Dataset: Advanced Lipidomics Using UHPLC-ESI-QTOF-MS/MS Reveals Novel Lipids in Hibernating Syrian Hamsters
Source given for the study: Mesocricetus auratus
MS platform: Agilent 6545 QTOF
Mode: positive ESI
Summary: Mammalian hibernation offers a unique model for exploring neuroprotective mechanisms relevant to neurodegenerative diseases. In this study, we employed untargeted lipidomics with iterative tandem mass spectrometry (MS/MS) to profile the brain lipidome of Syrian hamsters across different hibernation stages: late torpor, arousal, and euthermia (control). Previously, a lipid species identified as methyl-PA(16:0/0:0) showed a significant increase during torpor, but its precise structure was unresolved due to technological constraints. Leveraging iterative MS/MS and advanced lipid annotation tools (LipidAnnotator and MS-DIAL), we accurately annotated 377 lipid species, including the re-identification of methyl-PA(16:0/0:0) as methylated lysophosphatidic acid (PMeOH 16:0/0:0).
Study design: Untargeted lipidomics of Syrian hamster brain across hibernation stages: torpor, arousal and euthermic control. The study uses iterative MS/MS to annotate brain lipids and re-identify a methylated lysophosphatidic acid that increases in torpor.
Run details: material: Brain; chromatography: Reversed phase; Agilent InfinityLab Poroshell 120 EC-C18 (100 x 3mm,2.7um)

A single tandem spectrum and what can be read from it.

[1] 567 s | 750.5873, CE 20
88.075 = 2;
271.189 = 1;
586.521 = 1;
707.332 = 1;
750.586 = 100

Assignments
1 (750.5873): Lipid HexCer 36:1;O2 (C42H81NO8, [M+Na]+); chains and positions are not fixed. This ion alone may not settle the call.
